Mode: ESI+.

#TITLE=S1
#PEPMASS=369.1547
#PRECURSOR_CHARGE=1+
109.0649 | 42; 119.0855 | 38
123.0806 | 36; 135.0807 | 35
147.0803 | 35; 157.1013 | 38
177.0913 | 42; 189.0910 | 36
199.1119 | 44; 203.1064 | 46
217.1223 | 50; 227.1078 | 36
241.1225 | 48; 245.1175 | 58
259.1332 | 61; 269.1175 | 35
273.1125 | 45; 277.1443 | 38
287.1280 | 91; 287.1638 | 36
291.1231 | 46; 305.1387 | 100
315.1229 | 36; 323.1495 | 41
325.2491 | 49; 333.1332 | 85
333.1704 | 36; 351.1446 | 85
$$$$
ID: Ion formula C18H25O8+; adduct and structure open. It comes off at 312 s.
Peak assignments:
  351.1446 = C18H23O7+ loss of H2O
  333.1332 = C18H21O6+ loss of 2 H2O
  323.1495 = C17H23O6+ loss of CH2O2
  315.1229 = C18H19O5+ loss of 3 H2O
  305.1387 = C17H21O5+ loss of CH2O2 + H2O
  291.1231 = C16H19O5+ loss of C2H6O3
  287.1280 = C17H19O4+ loss of CH6O4
  277.1443 = C16H21O4+ loss of C2H4O4
  273.1125 = C16H17O4+ loss of C2H8O4
  269.1175 = C17H17O3+
  259.1332 = C16H19O3+
  245.1175 = C15H17O3+
  241.1225 = C16H17O2+
  217.1223 = C14H17O2+
  203.1064 = C13H15O2+
  199.1119 = C14H15O+
  189.0910 = C12H13O2+
  177.0913 = C11H13O2+
  157.1013 = C12H13+
  147.0803 = C10H11O+
  135.0807 = C9H11O+
  119.0855 = C9H11+
  109.0649 = C7H9O+

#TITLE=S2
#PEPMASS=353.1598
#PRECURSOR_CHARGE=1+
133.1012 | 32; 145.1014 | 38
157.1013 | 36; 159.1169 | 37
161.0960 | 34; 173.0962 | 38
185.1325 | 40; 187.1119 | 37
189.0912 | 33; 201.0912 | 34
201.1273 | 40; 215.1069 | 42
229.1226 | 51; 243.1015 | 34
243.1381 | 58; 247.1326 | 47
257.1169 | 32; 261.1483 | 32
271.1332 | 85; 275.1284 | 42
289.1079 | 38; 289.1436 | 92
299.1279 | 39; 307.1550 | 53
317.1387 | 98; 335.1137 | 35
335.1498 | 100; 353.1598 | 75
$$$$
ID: C18H25O7+; most likely C18H24O7 as [M+H]+. No structure assigned. It comes off at 313 s.
Peak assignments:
  353.1598 = C18H25O7+ precursor
  335.1498 = C18H23O6+ loss of H2O
  317.1387 = C18H21O5+ loss of 2 H2O
  307.1550 = C17H23O5+ loss of CH2O2
  299.1279 = C18H19O4+ loss of 3 H2O
  289.1436 = C17H21O4+ loss of CH2O2 + H2O
  289.1079 = C16H17O5+ loss of C2H8O2
  275.1284 = C16H19O4+ loss of C2H6O3
  271.1332 = C17H19O3+ loss of CH6O4
  261.1483 = C16H21O3+ loss of C2H4O4
  257.1169 = C16H17O3+ loss of C2H8O4
  247.1326 = C15H19O3+
  243.1381 = C16H19O2+
  243.1015 = C15H15O3+
  229.1226 = C15H17O2+
  215.1069 = C14H15O2+
  201.1273 = C14H17O+
  201.0912 = C13H13O2+
  189.0912 = C12H13O2+
  187.1119 = C13H15O+
  185.1325 = C14H17+
  173.0962 = C12H13O+
  161.0960 = C11H13O+
  159.1169 = C12H15+
  157.1013 = C12H13+
  145.1014 = C11H13+
  133.1012 = C10H13+

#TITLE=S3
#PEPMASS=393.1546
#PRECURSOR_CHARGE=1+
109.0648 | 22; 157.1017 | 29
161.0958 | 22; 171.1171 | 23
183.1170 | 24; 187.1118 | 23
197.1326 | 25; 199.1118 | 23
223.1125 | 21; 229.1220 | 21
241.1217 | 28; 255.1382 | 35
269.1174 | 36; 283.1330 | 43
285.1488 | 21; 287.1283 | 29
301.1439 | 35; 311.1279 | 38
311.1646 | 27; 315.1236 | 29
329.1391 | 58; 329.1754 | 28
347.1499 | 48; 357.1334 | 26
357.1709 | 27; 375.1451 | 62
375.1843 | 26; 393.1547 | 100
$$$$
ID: Ion formula C20H25O8+; adduct and structure open. It comes off at 314 s.
Peak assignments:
  393.1547 = C20H25O8+ precursor
  375.1451 = C20H23O7+ loss of H2O
  357.1334 = C20H21O6+ loss of 2 H2O
  347.1499 = C19H23O6+ loss of CH2O2
  329.1391 = C19H21O5+ loss of CH2O2 + H2O
  315.1236 = C18H19O5+ loss of C2H6O3
  311.1279 = C19H19O4+ loss of CH6O4
  301.1439 = C18H21O4+ loss of C2H4O4
  287.1283 = C17H19O4+
  285.1488 = C18H21O3+
  283.1330 = C18H19O3+
  269.1174 = C17H17O3+
  255.1382 = C17H19O2+
  241.1217 = C16H17O2+
  229.1220 = C15H17O2+
  223.1125 = C16H15O+
  199.1118 = C14H15O+
  197.1326 = C15H17+
  187.1118 = C13H15O+
  183.1170 = C14H15+
  171.1171 = C13H15+
  161.0958 = C11H13O+
  157.1017 = C12H13+
  109.0648 = C7H9O+

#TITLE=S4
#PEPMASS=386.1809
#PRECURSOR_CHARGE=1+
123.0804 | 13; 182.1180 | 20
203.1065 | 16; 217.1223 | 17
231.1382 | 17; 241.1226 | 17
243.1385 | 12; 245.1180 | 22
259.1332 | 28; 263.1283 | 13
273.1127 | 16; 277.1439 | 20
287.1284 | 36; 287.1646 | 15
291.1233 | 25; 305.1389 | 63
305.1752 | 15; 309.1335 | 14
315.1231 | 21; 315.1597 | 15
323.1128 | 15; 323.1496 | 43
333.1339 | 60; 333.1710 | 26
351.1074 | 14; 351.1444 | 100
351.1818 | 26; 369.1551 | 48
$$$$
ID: C18H28NO8+; most likely C18H24O8 as [M+NH4]+. No structure assigned. It comes off at 314 s.
Peak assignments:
  369.1551 = C18H25O8+ loss of NH3
  351.1444 = C18H23O7+ loss of H2O + NH3
  333.1339 = C18H21O6+ loss of 2 H2O + NH3
  323.1496 = C17H23O6+ loss of CH5NO2
  323.1128 = C16H19O7+ loss of C2H9NO
  315.1231 = C18H19O5+ loss of H9NO3
  309.1335 = C16H21O6+ loss of C2H7NO2
  305.1389 = C17H21O5+ loss of CH7NO3
  291.1233 = C16H19O5+ loss of C2H9NO3
  287.1284 = C17H19O4+ loss of CH9NO4
  277.1439 = C16H21O4+
  273.1127 = C16H17O4+
  263.1283 = C15H19O4+
  259.1332 = C16H19O3+
  245.1180 = C15H17O3+
  243.1385 = C16H19O2+
  241.1226 = C16H17O2+
  231.1382 = C15H19O2+
  217.1223 = C14H17O2+
  203.1065 = C13H15O2+
  182.1180 = C10H16NO2+

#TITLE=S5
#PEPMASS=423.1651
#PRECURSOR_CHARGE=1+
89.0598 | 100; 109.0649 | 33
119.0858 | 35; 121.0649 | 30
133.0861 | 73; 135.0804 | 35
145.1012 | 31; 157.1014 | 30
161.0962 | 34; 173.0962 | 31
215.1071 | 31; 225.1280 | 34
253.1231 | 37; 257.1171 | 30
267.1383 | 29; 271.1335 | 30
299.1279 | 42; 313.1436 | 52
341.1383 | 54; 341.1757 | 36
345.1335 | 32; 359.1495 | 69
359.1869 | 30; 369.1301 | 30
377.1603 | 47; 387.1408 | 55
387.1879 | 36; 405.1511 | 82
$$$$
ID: C21H27O9+; most likely C21H26O9 as [M+H]+. No structure assigned. It comes off at 317 s.
Peak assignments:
  377.1603 = C20H25O7+ loss of CH2O2
  359.1495 = C20H23O6+ loss of CH2O2 + H2O
  345.1335 = C19H21O6+ loss of C2H6O3
  341.1383 = C20H21O5+ loss of CH6O4
  313.1436 = C19H21O4+
  299.1279 = C18H19O4+
  271.1335 = C17H19O3+
  267.1383 = C18H19O2+
  257.1171 = C16H17O3+
  253.1231 = C17H17O2+
  225.1280 = C16H17O+
  215.1071 = C14H15O2+
  173.0962 = C12H13O+
  161.0962 = C11H13O+
  157.1014 = C12H13+
  145.1012 = C11H13+
  135.0804 = C9H11O+
  133.0861 = C6H13O3+
  121.0649 = C8H9O+
  119.0858 = C9H11+
  109.0649 = C7H9O+
  89.0598 = C4H9O2+

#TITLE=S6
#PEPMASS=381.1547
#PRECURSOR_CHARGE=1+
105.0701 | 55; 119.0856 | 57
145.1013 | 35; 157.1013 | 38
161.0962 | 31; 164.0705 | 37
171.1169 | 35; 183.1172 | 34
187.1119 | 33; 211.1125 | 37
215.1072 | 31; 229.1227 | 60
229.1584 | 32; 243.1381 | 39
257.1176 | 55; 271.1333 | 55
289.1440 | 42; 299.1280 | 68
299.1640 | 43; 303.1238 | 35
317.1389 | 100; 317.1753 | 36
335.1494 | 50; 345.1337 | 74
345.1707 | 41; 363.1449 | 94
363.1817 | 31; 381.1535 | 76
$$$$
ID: Ion formula C19H25O8+; adduct and structure open. It comes off at 317 s.
Peak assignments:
  381.1535 = C19H25O8+ precursor
  363.1449 = C19H23O7+ loss of H2O
  345.1337 = C19H21O6+ loss of 2 H2O
  335.1494 = C18H23O6+ loss of CH2O2
  317.1389 = C18H21O5+ loss of CH2O2 + H2O
  303.1238 = C17H19O5+ loss of C2H6O3
  299.1280 = C18H19O4+ loss of CH6O4
  289.1440 = C17H21O4+ loss of C2H4O4
  271.1333 = C17H19O3+
  257.1176 = C16H17O3+
  243.1381 = C16H19O2+
  229.1584 = C16H21O+
  229.1227 = C15H17O2+
  215.1072 = C14H15O2+
  211.1125 = C15H15O+
  187.1119 = C13H15O+
  183.1172 = C14H15+
  171.1169 = C13H15+
  161.0962 = C11H13O+
  157.1013 = C12H13+
  145.1013 = C11H13+
  119.0856 = C9H11+
  105.0701 = C8H9+

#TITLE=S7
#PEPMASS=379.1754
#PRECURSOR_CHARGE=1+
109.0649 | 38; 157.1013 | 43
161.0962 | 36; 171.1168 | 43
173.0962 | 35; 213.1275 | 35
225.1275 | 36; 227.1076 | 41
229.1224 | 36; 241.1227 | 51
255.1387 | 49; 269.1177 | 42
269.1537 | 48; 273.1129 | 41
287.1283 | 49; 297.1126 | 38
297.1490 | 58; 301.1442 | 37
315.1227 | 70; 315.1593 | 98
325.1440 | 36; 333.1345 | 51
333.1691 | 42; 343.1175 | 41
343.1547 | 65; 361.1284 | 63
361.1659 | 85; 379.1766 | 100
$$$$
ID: C20H27O7+; most likely C20H26O7 as [M+H]+. No structure assigned. It comes off at 318 s.
Peak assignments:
  379.1766 = C20H27O7+ precursor
  343.1547 = C20H23O5+ loss of 2 H2O
  333.1691 = C19H25O5+ loss of CH2O2
  325.1440 = C20H21O4+ loss of 3 H2O
  315.1593 = C19H23O4+ loss of CH2O2 + H2O
  315.1227 = C18H19O5+ loss of C2H8O2
  301.1442 = C18H21O4+ loss of C2H6O3
  297.1490 = C19H21O3+ loss of CH6O4
  297.1126 = C18H17O4+ loss of C2H10O3
  287.1283 = C17H19O4+ loss of C3H8O3
  273.1129 = C16H17O4+
  269.1537 = C18H21O2+
  269.1177 = C17H17O3+
  255.1387 = C17H19O2+
  241.1227 = C16H17O2+
  229.1224 = C15H17O2+
  227.1076 = C15H15O2+
  225.1275 = C16H17O+
  213.1275 = C15H17O+
  173.0962 = C12H13O+
  171.1168 = C13H15+
  161.0962 = C11H13O+
  157.1013 = C12H13+
  109.0649 = C7H9O+

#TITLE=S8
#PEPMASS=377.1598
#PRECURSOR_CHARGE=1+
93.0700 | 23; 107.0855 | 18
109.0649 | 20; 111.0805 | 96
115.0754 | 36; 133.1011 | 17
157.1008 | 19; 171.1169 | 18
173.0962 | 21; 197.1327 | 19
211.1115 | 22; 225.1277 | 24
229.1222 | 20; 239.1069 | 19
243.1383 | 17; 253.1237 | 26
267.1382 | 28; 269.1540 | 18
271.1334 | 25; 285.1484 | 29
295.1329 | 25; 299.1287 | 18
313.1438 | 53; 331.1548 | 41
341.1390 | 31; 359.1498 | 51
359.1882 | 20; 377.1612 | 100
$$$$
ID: Ion formula C20H25O7+; adduct and structure open. It comes off at 319 s.
Peak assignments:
  377.1612 = C20H25O7+ precursor
  359.1498 = C20H23O6+ loss of H2O
  341.1390 = C20H21O5+ loss of 2 H2O
  331.1548 = C19H23O5+ loss of CH2O2
  313.1438 = C19H21O4+ loss of CH2O2 + H2O
  299.1287 = C18H19O4+ loss of C2H6O3
  295.1329 = C19H19O3+ loss of CH6O4
  285.1484 = C18H21O3+ loss of C2H4O4
  271.1334 = C17H19O3+
  269.1540 = C18H21O2+
  267.1382 = C18H19O2+
  243.1383 = C16H19O2+
  239.1069 = C16H15O2+
  229.1222 = C15H17O2+
  225.1277 = C16H17O+
  211.1115 = C15H15O+
  197.1327 = C15H17+
  173.0962 = C12H13O+
  171.1169 = C13H15+
  157.1008 = C12H13+
  133.1011 = C10H13+
  115.0754 = C6H11O2+
  111.0805 = C7H11O+
  109.0649 = C7H9O+
  107.0855 = C8H11+
  93.0700 = C7H9+

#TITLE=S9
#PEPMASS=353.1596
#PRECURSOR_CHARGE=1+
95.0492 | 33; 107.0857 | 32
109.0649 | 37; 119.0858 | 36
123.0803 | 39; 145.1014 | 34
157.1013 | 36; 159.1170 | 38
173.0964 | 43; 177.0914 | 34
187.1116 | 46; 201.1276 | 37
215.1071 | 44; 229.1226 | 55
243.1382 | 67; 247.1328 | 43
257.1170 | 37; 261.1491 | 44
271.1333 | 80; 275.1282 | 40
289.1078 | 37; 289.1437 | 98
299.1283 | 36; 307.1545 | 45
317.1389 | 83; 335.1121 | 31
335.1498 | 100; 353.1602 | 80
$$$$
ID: C18H25O7+; most likely C18H24O7 as [M+H]+. No structure assigned. It comes off at 320 s.
Peak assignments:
  353.1602 = C18H25O7+ precursor
  335.1498 = C18H23O6+ loss of H2O
  317.1389 = C18H21O5+ loss of 2 H2O
  307.1545 = C17H23O5+ loss of CH2O2
  299.1283 = C18H19O4+ loss of 3 H2O
  289.1437 = C17H21O4+ loss of CH2O2 + H2O
  289.1078 = C16H17O5+ loss of C2H8O2
  275.1282 = C16H19O4+ loss of C2H6O3
  271.1333 = C17H19O3+ loss of CH6O4
  261.1491 = C16H21O3+ loss of C2H4O4
  257.1170 = C16H17O3+ loss of C2H8O4
  247.1328 = C15H19O3+
  243.1382 = C16H19O2+
  229.1226 = C15H17O2+
  215.1071 = C14H15O2+
  201.1276 = C14H17O+
  187.1116 = C13H15O+
  177.0914 = C11H13O2+
  173.0964 = C12H13O+
  159.1170 = C12H15+
  157.1013 = C12H13+
  145.1014 = C11H13+
  119.0858 = C9H11+
  109.0649 = C7H9O+
  107.0857 = C8H11+
  95.0492 = C6H7O+

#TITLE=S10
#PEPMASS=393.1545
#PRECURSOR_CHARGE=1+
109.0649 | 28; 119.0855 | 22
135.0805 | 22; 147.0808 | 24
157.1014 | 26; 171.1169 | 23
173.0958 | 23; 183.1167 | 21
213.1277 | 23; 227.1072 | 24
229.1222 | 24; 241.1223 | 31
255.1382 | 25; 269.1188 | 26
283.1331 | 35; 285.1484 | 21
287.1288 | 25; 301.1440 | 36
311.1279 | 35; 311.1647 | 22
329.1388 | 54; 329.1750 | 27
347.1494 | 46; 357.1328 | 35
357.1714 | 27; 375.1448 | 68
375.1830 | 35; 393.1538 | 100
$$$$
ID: Ion formula C20H25O8+; adduct and structure open. It comes off at 320 s.
Peak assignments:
  393.1538 = C20H25O8+ precursor
  375.1448 = C20H23O7+ loss of H2O
  357.1328 = C20H21O6+ loss of 2 H2O
  347.1494 = C19H23O6+ loss of CH2O2
  329.1388 = C19H21O5+ loss of CH2O2 + H2O
  311.1279 = C19H19O4+ loss of CH6O4
  301.1440 = C18H21O4+ loss of C2H4O4
  287.1288 = C17H19O4+
  285.1484 = C18H21O3+
  283.1331 = C18H19O3+
  255.1382 = C17H19O2+
  241.1223 = C16H17O2+
  229.1222 = C15H17O2+
  227.1072 = C15H15O2+
  213.1277 = C15H17O+
  183.1167 = C14H15+
  173.0958 = C12H13O+
  171.1169 = C13H15+
  157.1014 = C12H13+
  147.0808 = C10H11O+
  135.0805 = C9H11O+
  119.0855 = C9H11+
  109.0649 = C7H9O+

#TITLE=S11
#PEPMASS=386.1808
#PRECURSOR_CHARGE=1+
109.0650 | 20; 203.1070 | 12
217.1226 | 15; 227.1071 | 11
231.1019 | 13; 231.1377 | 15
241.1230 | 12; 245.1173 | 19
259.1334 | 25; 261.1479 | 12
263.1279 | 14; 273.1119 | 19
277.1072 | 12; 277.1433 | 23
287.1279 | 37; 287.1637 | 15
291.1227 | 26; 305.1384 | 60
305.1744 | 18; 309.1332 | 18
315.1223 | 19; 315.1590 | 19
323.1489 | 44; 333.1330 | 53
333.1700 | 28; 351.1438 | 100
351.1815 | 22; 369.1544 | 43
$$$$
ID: C18H28NO8+; most likely C18H24O8 as [M+NH4]+. No structure assigned. It comes off at 321 s.
Peak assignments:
  369.1544 = C18H25O8+ loss of NH3
  351.1438 = C18H23O7+ loss of H2O + NH3
  333.1330 = C18H21O6+ loss of 2 H2O + NH3
  323.1489 = C17H23O6+ loss of CH5NO2
  315.1223 = C18H19O5+ loss of H9NO3
  309.1332 = C16H21O6+ loss of C2H7NO2
  305.1384 = C17H21O5+ loss of CH7NO3
  291.1227 = C16H19O5+ loss of C2H9NO3
  287.1279 = C17H19O4+ loss of CH9NO4
  277.1433 = C16H21O4+
  277.1072 = C15H17O5+
  273.1119 = C16H17O4+
  263.1279 = C15H19O4+
  261.1479 = C16H21O3+
  259.1334 = C16H19O3+
  245.1173 = C15H17O3+
  241.1230 = C16H17O2+
  231.1377 = C15H19O2+
  227.1071 = C15H15O2+
  217.1226 = C14H17O2+
  203.1070 = C13H15O2+
  109.0650 = C7H9O+

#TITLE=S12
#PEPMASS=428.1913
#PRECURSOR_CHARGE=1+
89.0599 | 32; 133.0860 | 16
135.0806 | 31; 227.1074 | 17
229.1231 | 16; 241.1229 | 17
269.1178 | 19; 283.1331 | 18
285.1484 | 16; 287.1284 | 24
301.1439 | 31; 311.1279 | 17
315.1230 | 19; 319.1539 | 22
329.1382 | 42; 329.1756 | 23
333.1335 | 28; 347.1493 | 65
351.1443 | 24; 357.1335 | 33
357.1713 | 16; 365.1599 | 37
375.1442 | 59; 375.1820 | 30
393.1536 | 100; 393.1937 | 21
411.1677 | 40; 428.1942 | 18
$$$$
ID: C20H30NO9+; most likely C20H26O9 as [M+NH4]+. No structure assigned. It comes off at 321 s.
Peak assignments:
  428.1942 = C20H30NO9+ precursor
  393.1536 = C20H25O8+ loss of H2O + NH3
  375.1442 = C20H23O7+ loss of 2 H2O + NH3
  365.1599 = C19H25O7+ loss of CH5NO2
  357.1335 = C20H21O6+ loss of H9NO3
  351.1443 = C18H23O7+ loss of C2H7NO2
  347.1493 = C19H23O6+ loss of CH7NO3
  333.1335 = C18H21O6+ loss of C2H9NO3
  329.1382 = C19H21O5+ loss of CH9NO4
  319.1539 = C18H23O5+
  315.1230 = C18H19O5+
  311.1279 = C19H19O4+
  301.1439 = C18H21O4+
  287.1284 = C17H19O4+
  285.1484 = C18H21O3+
  283.1331 = C18H19O3+
  269.1178 = C17H17O3+
  229.1231 = C15H17O2+
  227.1074 = C15H15O2+
  135.0806 = C9H11O+
  133.0860 = C6H13O3+
  89.0599 = C4H9O2+

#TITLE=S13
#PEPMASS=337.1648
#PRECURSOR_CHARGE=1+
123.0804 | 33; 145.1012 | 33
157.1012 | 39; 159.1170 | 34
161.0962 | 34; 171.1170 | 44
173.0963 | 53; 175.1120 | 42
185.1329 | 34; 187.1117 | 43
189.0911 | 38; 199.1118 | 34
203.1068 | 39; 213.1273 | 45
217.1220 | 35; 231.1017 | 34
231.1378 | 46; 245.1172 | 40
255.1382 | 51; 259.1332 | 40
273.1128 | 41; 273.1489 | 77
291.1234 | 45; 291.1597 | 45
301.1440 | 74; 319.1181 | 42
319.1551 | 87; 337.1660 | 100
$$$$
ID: Ion formula C18H25O6+; adduct and structure open. It comes off at 322 s.
Peak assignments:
  337.1660 = C18H25O6+ precursor
  319.1551 = C18H23O5+ loss of H2O
  301.1440 = C18H21O4+ loss of 2 H2O
  291.1597 = C17H23O4+ loss of CH2O2
  291.1234 = C16H19O5+ loss of C2H6O
  273.1489 = C17H21O3+ loss of CH2O2 + H2O
  273.1128 = C16H17O4+ loss of C2H8O2
  259.1332 = C16H19O3+ loss of C2H6O3
  255.1382 = C17H19O2+ loss of CH6O4
  245.1172 = C15H17O3+ loss of C3H8O3
  231.1378 = C15H19O2+
  231.1017 = C14H15O3+
  217.1220 = C14H17O2+
  213.1273 = C15H17O+
  203.1068 = C13H15O2+
  199.1118 = C14H15O+
  189.0911 = C12H13O2+
  187.1117 = C13H15O+
  185.1329 = C14H17+
  175.1120 = C12H15O+
  173.0963 = C12H13O+
  171.1170 = C13H15+
  161.0962 = C11H13O+
  159.1170 = C12H15+
  157.1012 = C12H13+
  145.1012 = C11H13+

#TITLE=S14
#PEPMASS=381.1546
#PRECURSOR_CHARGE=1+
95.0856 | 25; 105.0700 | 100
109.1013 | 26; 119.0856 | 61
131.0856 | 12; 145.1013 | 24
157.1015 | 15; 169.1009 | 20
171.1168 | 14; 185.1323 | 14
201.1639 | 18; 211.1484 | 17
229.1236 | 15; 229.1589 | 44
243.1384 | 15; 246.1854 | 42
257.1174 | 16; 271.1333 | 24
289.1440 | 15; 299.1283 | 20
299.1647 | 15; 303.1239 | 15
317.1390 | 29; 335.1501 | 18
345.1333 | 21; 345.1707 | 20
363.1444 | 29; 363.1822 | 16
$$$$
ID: Ion formula C19H25O8+; adduct and structure open. It comes off at 323 s.
Peak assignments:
  363.1444 = C19H23O7+ loss of H2O
  345.1333 = C19H21O6+ loss of 2 H2O
  317.1390 = C18H21O5+ loss of CH2O2 + H2O
  299.1283 = C18H19O4+ loss of CH6O4
  289.1440 = C17H21O4+ loss of C2H4O4
  271.1333 = C17H19O3+
  257.1174 = C16H17O3+
  243.1384 = C16H19O2+
  229.1589 = C16H21O+
  211.1484 = C16H19+
  201.1639 = C15H21+
  185.1323 = C14H17+
  171.1168 = C13H15+
  169.1009 = C13H13+
  157.1015 = C12H13+
  145.1013 = C11H13+
  131.0856 = C10H11+
  119.0856 = C9H11+
  109.1013 = C8H13+
  105.0700 = C8H9+
  95.0856 = C7H11+

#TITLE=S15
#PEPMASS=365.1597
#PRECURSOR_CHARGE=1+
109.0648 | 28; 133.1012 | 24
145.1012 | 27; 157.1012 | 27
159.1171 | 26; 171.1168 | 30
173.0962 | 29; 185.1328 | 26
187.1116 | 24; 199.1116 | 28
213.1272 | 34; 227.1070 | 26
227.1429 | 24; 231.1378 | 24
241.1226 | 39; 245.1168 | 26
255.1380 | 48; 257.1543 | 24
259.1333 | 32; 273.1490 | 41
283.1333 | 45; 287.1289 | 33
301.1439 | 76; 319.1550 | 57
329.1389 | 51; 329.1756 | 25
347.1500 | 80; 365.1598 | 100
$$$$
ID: Ion formula C19H25O7+; adduct and structure open. It comes off at 323 s.
Peak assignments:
  365.1598 = C19H25O7+ precursor
  347.1500 = C19H23O6+ loss of H2O
  329.1389 = C19H21O5+ loss of 2 H2O
  319.1550 = C18H23O5+ loss of CH2O2
  301.1439 = C18H21O4+ loss of CH2O2 + H2O
  287.1289 = C17H19O4+ loss of C2H6O3
  283.1333 = C18H19O3+ loss of CH6O4
  273.1490 = C17H21O3+ loss of C2H4O4
  259.1333 = C16H19O3+
  257.1543 = C17H21O2+
  255.1380 = C17H19O2+
  245.1168 = C15H17O3+
  241.1226 = C16H17O2+
  231.1378 = C15H19O2+
  227.1429 = C16H19O+
  227.1070 = C15H15O2+
  213.1272 = C15H17O+
  199.1116 = C14H15O+
  187.1116 = C13H15O+
  185.1328 = C14H17+
  173.0962 = C12H13O+
  171.1168 = C13H15+
  159.1171 = C12H15+
  157.1012 = C12H13+
  145.1012 = C11H13+
  133.1012 = C10H13+
  109.0648 = C7H9O+

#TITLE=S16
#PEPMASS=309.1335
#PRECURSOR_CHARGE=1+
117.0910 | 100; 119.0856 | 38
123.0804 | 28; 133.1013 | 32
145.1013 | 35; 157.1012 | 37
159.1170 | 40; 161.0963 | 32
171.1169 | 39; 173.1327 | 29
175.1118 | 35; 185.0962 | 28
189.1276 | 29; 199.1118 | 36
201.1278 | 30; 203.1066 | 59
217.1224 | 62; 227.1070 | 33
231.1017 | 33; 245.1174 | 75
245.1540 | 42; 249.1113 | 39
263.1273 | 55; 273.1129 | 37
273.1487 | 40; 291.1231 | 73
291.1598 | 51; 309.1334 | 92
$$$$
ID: Ion formula C16H21O6+; adduct and structure open. It comes off at 325 s.
Peak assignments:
  309.1334 = C16H21O6+ precursor
  291.1231 = C16H19O5+ loss of H2O
  273.1129 = C16H17O4+ loss of 2 H2O
  263.1273 = C15H19O4+ loss of CH2O2
  249.1113 = C14H17O4+ loss of C2H4O2
  245.1174 = C15H17O3+ loss of CH2O2 + H2O
  231.1017 = C14H15O3+ loss of C2H6O3
  227.1070 = C15H15O2+ loss of CH6O4
  217.1224 = C14H17O2+ loss of C2H4O4
  203.1066 = C13H15O2+
  201.1278 = C14H17O+
  199.1118 = C14H15O+
  189.1276 = C13H17O+
  185.0962 = C13H13O+
  175.1118 = C12H15O+
  173.1327 = C13H17+
  171.1169 = C13H15+
  161.0963 = C11H13O+
  159.1170 = C12H15+
  157.1012 = C12H13+
  145.1013 = C11H13+
  133.1013 = C10H13+
  119.0856 = C9H11+
  117.0910 = C6H13O2+

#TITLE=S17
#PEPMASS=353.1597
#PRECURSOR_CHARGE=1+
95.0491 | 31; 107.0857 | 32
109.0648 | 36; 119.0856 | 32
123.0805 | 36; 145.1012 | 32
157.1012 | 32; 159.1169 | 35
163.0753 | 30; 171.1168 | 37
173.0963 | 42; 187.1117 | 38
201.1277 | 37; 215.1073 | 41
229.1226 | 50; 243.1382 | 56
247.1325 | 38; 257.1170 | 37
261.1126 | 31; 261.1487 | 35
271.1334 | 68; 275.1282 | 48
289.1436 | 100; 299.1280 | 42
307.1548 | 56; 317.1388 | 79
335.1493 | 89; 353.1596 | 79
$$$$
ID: C18H25O7+; most likely C18H24O7 as [M+H]+. No structure assigned. It comes off at 326 s.
Peak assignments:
  353.1596 = C18H25O7+ precursor
  335.1493 = C18H23O6+ loss of H2O
  317.1388 = C18H21O5+ loss of 2 H2O
  307.1548 = C17H23O5+ loss of CH2O2
  299.1280 = C18H19O4+ loss of 3 H2O
  289.1436 = C17H21O4+ loss of CH2O2 + H2O
  275.1282 = C16H19O4+ loss of C2H6O3
  271.1334 = C17H19O3+ loss of CH6O4
  261.1487 = C16H21O3+ loss of C2H4O4
  261.1126 = C15H17O4+ loss of C3H8O3
  257.1170 = C16H17O3+ loss of C2H8O4
  247.1325 = C15H19O3+
  243.1382 = C16H19O2+
  229.1226 = C15H17O2+
  215.1073 = C14H15O2+
  201.1277 = C14H17O+
  187.1117 = C13H15O+
  173.0963 = C12H13O+
  171.1168 = C13H15+
  163.0753 = C10H11O2+
  159.1169 = C12H15+
  157.1012 = C12H13+
  145.1012 = C11H13+
  119.0856 = C9H11+
  109.0648 = C7H9O+
  107.0857 = C8H11+
  95.0491 = C6H7O+

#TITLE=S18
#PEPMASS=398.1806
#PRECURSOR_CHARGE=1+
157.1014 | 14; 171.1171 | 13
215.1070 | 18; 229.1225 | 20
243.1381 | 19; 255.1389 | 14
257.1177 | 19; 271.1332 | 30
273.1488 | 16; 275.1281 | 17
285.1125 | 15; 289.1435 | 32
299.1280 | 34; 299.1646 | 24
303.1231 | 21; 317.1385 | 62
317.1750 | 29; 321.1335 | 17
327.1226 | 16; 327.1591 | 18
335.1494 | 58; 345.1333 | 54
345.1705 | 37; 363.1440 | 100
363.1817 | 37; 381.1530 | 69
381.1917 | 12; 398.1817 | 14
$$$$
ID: C19H28NO8+; most likely C19H24O8 as [M+NH4]+. No structure assigned. It comes off at 326 s.
Peak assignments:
  398.1817 = C19H28NO8+ precursor
  363.1440 = C19H23O7+ loss of H2O + NH3
  345.1333 = C19H21O6+ loss of 2 H2O + NH3
  335.1494 = C18H23O6+ loss of CH5NO2
  327.1226 = C19H19O5+ loss of H9NO3
  321.1335 = C17H21O6+ loss of C2H7NO2
  317.1385 = C18H21O5+ loss of CH7NO3
  303.1231 = C17H19O5+ loss of C2H9NO3
  299.1280 = C18H19O4+ loss of CH9NO4
  289.1435 = C17H21O4+
  285.1125 = C17H17O4+
  275.1281 = C16H19O4+
  273.1488 = C17H21O3+
  271.1332 = C17H19O3+
  257.1177 = C16H17O3+
  255.1389 = C17H19O2+
  243.1381 = C16H19O2+
  229.1225 = C15H17O2+
  215.1070 = C14H15O2+
  171.1171 = C13H15+
  157.1014 = C12H13+

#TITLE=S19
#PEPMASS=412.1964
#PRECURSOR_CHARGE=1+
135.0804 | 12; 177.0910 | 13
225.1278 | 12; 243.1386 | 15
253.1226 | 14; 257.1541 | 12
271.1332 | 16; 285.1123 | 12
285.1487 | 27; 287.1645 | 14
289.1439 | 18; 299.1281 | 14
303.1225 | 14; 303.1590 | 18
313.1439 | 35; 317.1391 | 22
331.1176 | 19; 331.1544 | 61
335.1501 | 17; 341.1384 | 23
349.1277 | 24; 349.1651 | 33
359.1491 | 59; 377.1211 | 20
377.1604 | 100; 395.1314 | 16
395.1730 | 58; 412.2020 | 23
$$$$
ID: C20H30NO8+; most likely C20H26O8 as [M+NH4]+. No structure assigned. It comes off at 327 s.
Peak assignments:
  377.1604 = C20H25O7+ loss of H2O + NH3
  359.1491 = C20H23O6+ loss of 2 H2O + NH3
  349.1651 = C19H25O6+ loss of CH5NO2
  349.1277 = C18H21O7+ loss of C2H9NO
  341.1384 = C20H21O5+ loss of H9NO3
  335.1501 = C18H23O6+ loss of C2H7NO2
  331.1544 = C19H23O5+ loss of CH7NO3
  331.1176 = C18H19O6+ loss of C2H11NO2
  317.1391 = C18H21O5+ loss of C2H9NO3
  313.1439 = C19H21O4+ loss of CH9NO4
  303.1590 = C18H23O4+
  303.1225 = C17H19O5+
  299.1281 = C18H19O4+
  289.1439 = C17H21O4+
  287.1645 = C18H23O3+
  285.1487 = C18H21O3+
  285.1123 = C17H17O4+
  271.1332 = C17H19O3+
  257.1541 = C17H21O2+
  253.1226 = C17H17O2+
  243.1386 = C16H19O2+
  225.1278 = C16H17O+
  177.0910 = C11H13O2+
  135.0804 = C9H11O+

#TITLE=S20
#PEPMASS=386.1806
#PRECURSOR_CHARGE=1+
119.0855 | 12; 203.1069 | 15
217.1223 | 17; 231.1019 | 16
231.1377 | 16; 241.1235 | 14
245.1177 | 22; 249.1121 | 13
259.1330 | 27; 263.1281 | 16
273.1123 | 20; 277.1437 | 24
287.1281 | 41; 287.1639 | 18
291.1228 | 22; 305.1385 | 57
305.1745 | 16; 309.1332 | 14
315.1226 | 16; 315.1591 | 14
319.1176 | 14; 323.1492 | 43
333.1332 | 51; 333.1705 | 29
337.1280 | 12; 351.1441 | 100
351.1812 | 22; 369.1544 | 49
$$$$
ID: C18H28NO8+; most likely C18H24O8 as [M+NH4]+. No structure assigned. It comes off at 327 s.
Peak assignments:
  369.1544 = C18H25O8+ loss of NH3
  351.1441 = C18H23O7+ loss of H2O + NH3
  337.1280 = C17H21O7+ loss of CH7NO
  333.1332 = C18H21O6+ loss of 2 H2O + NH3
  323.1492 = C17H23O6+ loss of CH5NO2
  319.1176 = C17H19O6+ loss of CH9NO2
  315.1226 = C18H19O5+ loss of H9NO3
  309.1332 = C16H21O6+ loss of C2H7NO2
  305.1385 = C17H21O5+ loss of CH7NO3
  291.1228 = C16H19O5+ loss of C2H9NO3
  287.1281 = C17H19O4+ loss of CH9NO4
  277.1437 = C16H21O4+
  273.1123 = C16H17O4+
  263.1281 = C15H19O4+
  259.1330 = C16H19O3+
  249.1121 = C14H17O4+
  245.1177 = C15H17O3+
  231.1377 = C15H19O2+
  217.1223 = C14H17O2+
  203.1069 = C13H15O2+
  119.0855 = C9H11+

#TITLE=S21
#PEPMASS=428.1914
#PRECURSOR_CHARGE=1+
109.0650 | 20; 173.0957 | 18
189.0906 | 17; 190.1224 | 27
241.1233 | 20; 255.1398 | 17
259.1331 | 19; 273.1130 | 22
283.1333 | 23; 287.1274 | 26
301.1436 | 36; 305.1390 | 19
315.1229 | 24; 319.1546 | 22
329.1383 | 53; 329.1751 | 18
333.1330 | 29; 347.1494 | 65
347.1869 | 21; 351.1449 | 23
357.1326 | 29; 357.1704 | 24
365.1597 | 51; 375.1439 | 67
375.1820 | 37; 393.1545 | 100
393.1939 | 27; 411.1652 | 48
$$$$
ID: Ion formula C20H30NO9+; adduct and structure open. It comes off at 327 s.
Peak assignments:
  411.1652 = C20H27O9+ loss of NH3
  393.1545 = C20H25O8+ loss of H2O + NH3
  375.1439 = C20H23O7+ loss of 2 H2O + NH3
  365.1597 = C19H25O7+ loss of CH5NO2
  357.1326 = C20H21O6+ loss of H9NO3
  351.1449 = C18H23O7+ loss of C2H7NO2
  347.1494 = C19H23O6+ loss of CH7NO3
  333.1330 = C18H21O6+ loss of C2H9NO3
  329.1383 = C19H21O5+ loss of CH9NO4
  319.1546 = C18H23O5+
  315.1229 = C18H19O5+
  305.1390 = C17H21O5+
  301.1436 = C18H21O4+
  287.1274 = C17H19O4+
  283.1333 = C18H19O3+
  259.1331 = C16H19O3+
  190.1224 = C12H16NO+
  189.0906 = C12H13O2+
  173.0957 = C12H13O+
  109.0650 = C7H9O+

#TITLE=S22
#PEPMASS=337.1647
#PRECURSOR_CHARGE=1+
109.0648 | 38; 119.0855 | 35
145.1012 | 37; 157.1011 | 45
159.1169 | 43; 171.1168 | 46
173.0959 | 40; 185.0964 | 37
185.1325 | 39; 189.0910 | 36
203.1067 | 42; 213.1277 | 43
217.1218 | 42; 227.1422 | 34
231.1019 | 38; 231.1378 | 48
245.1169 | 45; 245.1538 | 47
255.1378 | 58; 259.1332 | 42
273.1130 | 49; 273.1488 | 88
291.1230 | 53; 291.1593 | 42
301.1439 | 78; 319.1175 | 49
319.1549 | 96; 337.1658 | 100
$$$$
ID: Ion formula C18H25O6+; adduct and structure open. It comes off at 328 s.
Peak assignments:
  337.1658 = C18H25O6+ precursor
  319.1549 = C18H23O5+ loss of H2O
  301.1439 = C18H21O4+ loss of 2 H2O
  291.1593 = C17H23O4+ loss of CH2O2
  291.1230 = C16H19O5+ loss of C2H6O
  273.1488 = C17H21O3+ loss of CH2O2 + H2O
  273.1130 = C16H17O4+ loss of C2H8O2
  259.1332 = C16H19O3+ loss of C2H6O3
  255.1378 = C17H19O2+ loss of CH6O4
  245.1538 = C16H21O2+ loss of C2H4O4
  245.1169 = C15H17O3+ loss of C3H8O3
  231.1378 = C15H19O2+
  231.1019 = C14H15O3+
  227.1422 = C16H19O+
  217.1218 = C14H17O2+
  213.1277 = C15H17O+
  203.1067 = C13H15O2+
  189.0910 = C12H13O2+
  185.1325 = C14H17+
  185.0964 = C13H13O+
  173.0959 = C12H13O+
  171.1168 = C13H15+
  159.1169 = C12H15+
  157.1011 = C12H13+
  145.1012 = C11H13+
  119.0855 = C9H11+
  109.0648 = C7H9O+

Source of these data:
Source given for the study: environmental samples
Acquired on: Q Exactive
Method: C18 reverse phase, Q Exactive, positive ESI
Extract: solid phase extraction (PPL), methanol
Material: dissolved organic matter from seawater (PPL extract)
Data set: Lab ETNP 2017 and 2018
Repository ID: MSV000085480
